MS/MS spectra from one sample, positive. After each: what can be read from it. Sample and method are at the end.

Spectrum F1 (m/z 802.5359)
184.0730 100
185.0745 12
340.2904 12
341.3040 13 C21H41O3+
459.2473 18
460.2500 20
798.5337 31
799.5336 33
800.5315 19
802.5414 49 C44H78NNaO8P+ precursor
Result: Ion formula C44H78NNaO8P+; adduct and structure open. Class: Glycerophospholipids. Another ion of the same compound would help confirm this. Estimated probability 0.98. RT = 12.3 min

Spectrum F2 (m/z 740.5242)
125.0017 7
184.0724 100
185.0761 12
186.0762 7
314.2805 7
597.4855 9
599.5059 11 C39H67O4+
704.5208 8
736.5756 17
740.5173 13 C41H75NO8P+ precursor
Result: Ion formula C41H75NO8P+; adduct and structure open. Class: Glycerophospholipids. Estimated probability 0.97. RT = 12.4 min

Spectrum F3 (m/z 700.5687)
124.9990 5
184.0732 100
252.2695 7 C17H34N+
264.2674 62 C18H34N+
265.2702 12
282.2765 5
520.5041 17
521.5090 6
682.5584 22 C40H76NO7+ (loss of H2O)
683.5667 9
Result: Head-group and chain ions give hexosylceramide: HexCer 18:1;O2/16:0, C40H77NO8, [M+H]+. RT = 12.5 min

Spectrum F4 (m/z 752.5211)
146.9821 25
184.0730 100
185.0729 11
313.2703 14
339.2880 13
392.2910 13
551.5009 12
613.5513 13 C39H74NaO3+
750.5396 19
752.5213 61 C40H76NNaO8P+ precursor
Result: Ion formula C40H76NNaO8P+; adduct and structure open. Class: Glycerophospholipids. Another ion of the same compound would help confirm this. Estimated probability 0.94. RT = 12.5 min

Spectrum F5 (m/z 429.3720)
149.0948 9 C10H13O+
163.1124 9 C11H15O+
164.1139 6
165.0901 48 C10H13O2+
166.0939 10
177.0900 10 C11H13O2+
191.1065 10 C12H15O2+
205.1208 11 C13H17O2+
219.1333 6
429.3712 100 C29H49O2+ precursor
Result: Ion formula C29H49O2+; adduct and structure open. Class: Prenol lipids. Estimated probability 0.98. RT = 12.6 min.
Structure candidates for C29H48O2 [M+H]+, most likely first: 26% Cc1c(C)c2c(c(C)c1O)CCC(C)(C=CCC(C)CCCC(C)CCCC(C)C)O2; 74% something else

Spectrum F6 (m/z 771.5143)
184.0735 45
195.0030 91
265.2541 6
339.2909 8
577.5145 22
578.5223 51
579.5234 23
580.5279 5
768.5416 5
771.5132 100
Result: Unassigned. RT = 12.7 min

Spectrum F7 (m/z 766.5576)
146.9802 9
184.0732 82
265.2517 12 C18H33O+
313.2710 28
339.2878 10 C21H39O3+
577.5162 100 C37H69O4+
578.5178 52
762.5875 18
763.5970 10
766.5627 9
Result: Ion formula C40H81NO10P+; adduct and structure open. Estimated probability 0.95. RT = 13.2 min

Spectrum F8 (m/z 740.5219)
121.1002 8 C9H13+
184.0729 19
203.1778 22 C15H23+
313.2720 29 C19H37O3+
314.2768 13
330.2768 13
599.5029 100 C39H67O4+
600.5038 64
601.5085 12
740.5195 54 C41H75NO8P+ precursor
Result: Ion formula C41H75NO8P+; adduct and structure open. Class: Glycerophospholipids. Estimated probability 1.00. RT = 13.2 min

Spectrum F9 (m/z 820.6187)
184.0733 100
185.0757 9
198.9743 9
368.3160 8 C22H42NO3+
463.2198 9
465.2339 25
629.5517 8 C41H73O4+
760.5712 8
818.6040 9
820.6168 19 C48H87NO7P+ precursor
Result: Level 3: PC O-40:6 | C48H86NO7P | [M+H]+. Only the total of carbons and double bonds is known. RT = 13.4 min

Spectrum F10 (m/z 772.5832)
184.0727 100
185.0758 13
385.2714 17
386.2786 7
390.2751 7 C20H41NO4P+
633.5117 5
634.5269 8
768.5490 15
769.5552 20
770.5112 17
Result: Likely formula C43H82NO8P ([M+H]+, ion C43H83NO8P+). Estimated probability 1.00. RT = 13.4 min

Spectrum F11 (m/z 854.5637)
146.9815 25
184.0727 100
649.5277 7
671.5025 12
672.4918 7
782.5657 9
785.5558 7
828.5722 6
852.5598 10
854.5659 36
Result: Ion formula C48H82NNaO8P+; adduct and structure open. Class: Glycerophospholipids. Another ion of the same compound would help confirm this. Estimated probability 0.93. RT = 13.8 min

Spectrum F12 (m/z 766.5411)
146.9801 4
184.0740 100
185.0760 7
339.2914 5
625.5202 25 C41H69O4+
626.5246 10
725.5543 5
763.5087 5
764.5562 22
766.5414 21 C43H77NO8P+ precursor
Result: Ion formula C43H77NO8P+; adduct and structure open. Class: Glycerophospholipids. Estimated probability 0.98. RT = 13.9 min

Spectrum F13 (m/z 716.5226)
95.0861 5 C7H11+
123.1191 5
146.9809 6
184.0730 32
306.2785 7 C20H36NO+
313.2767 5
575.5025 100 C37H67O4+
576.5075 25
577.5060 10
716.5228 40 C39H75NO8P+ precursor
Result: Ion formula C39H75NO8P+; adduct and structure open. Estimated probability 1.00. RT = 13.9 min

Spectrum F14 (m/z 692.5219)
124.9995 7
184.0730 100
185.0772 7
549.4896 12 C35H65O4+
550.4908 4
690.5048 4
692.5186 66 C37H75NO8P+ precursor
Result: Lipid: PC 29:0 (C37H74NO8P, [M+H]+). Only the total of carbons and double bonds is known. RT = 14.0 min

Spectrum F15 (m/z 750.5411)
133.1007 25 C10H13+
184.0728 93
361.2743 100 C23H37O3+
387.2885 22 C25H39O3+
390.2757 58 C20H41NO4P+
609.5220 42
746.5097 34
747.5095 44
748.5085 25
750.5405 100 C43H77NO7P+ precursor
Result: Ion formula C43H77NO7P+; adduct and structure open. Class: Glycerophospholipids. Estimated probability 1.00. RT = 14.1 min

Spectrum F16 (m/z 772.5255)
120.9658 19
146.9805 11
164.0092 15 C2H8NNaO4P+
184.0725 89
185.0770 11
768.4896 21
769.4846 18
770.4906 12
770.5705 33
772.5228 100 C43H76NNaO7P+ precursor
Result: Ion formula C43H76NNaO7P+; adduct and structure open. Class: Glycerophospholipids. Another ion of the same compound would help confirm this. Estimated probability 0.98. RT = 14.1 min

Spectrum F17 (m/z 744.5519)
164.0078 7
184.0720 100
185.0749 9
279.2718 4
463.2258 4
601.5154 10 C39H69O4+
602.5189 6
725.5510 5
742.5309 7
744.5430 41
Result: Ion formula C41H79NO8P+; adduct and structure open. Estimated probability 0.99. RT = 15.4 min

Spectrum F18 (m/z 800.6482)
125.0009 10
146.9804 48
184.0729 100
185.0738 13
313.2718 14 C19H37O3+
599.5020 10
621.4805 31 C34H70O7P+
796.6141 16
797.6223 13
798.6092 10
Result: [M+H]+ of PC O-38:2, C46H90NO7P. Estimated probability 0.90. RT = 15.6 min

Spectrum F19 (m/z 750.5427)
146.9810 24
184.0733 100
203.1797 16 C15H23+
361.2729 51 C23H37O3+
362.2756 13
387.2930 14 C28H37N+•
390.2757 28 C20H41NO4P+
609.5217 37
748.5872 42
750.5482 65 C43H77NO7P+ precursor
Result: Ion formula C43H77NO7P+; adduct and structure open. Class: Glycerophospholipids. Estimated probability 0.99. RT = 15.7 min

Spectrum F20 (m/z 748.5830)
125.0000 6
146.9801 6
184.0736 100
185.0753 9
361.2734 5 C23H37O3+
605.5490 9 C39H73O4+
611.5356 5
745.5964 8
746.5853 6
748.5827 33 C41H83NO8P+ precursor
Result: Likely formula C41H82NO8P ([M+H]+, ion C41H83NO8P+). Class: Glycerophospholipids. Estimated probability 0.92. RT = 16.1 min

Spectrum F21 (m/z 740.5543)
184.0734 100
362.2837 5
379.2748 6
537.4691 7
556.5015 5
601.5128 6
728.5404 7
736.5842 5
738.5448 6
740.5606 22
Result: ether phosphatidylcholine; PC O-34:4; C42H78NO7P; [M+H]+. RT = 16.8 min

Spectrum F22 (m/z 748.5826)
124.9985 5
184.0729 100
185.0769 10
186.0756 4
605.5474 4
606.5555 4 C35H77NO4P+
744.5909 6
745.5869 8
746.5723 9
748.5845 27 C41H83NO8P+ precursor
Result: phosphatidylcholine; PC 33:0; C41H82NO8P; [M+H]+. RT = 17.0 min

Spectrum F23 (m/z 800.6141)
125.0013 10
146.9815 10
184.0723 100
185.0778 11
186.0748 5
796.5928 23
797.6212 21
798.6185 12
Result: Likely formula C45H86NO8P ([M+H]+, ion C45H87NO8P+). Class: Glycerophospholipids. Estimated probability 0.96. RT = 17.2 min

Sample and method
Species: Homo sapiens
Acquired on: maXis
Sample metadata: clinical group: cystic fibrosis; material: lung tissue; extract: ethyl acetate:methanol:water 2:2:1
Study: Cystic Fibrosis Human lung tissue
Accession: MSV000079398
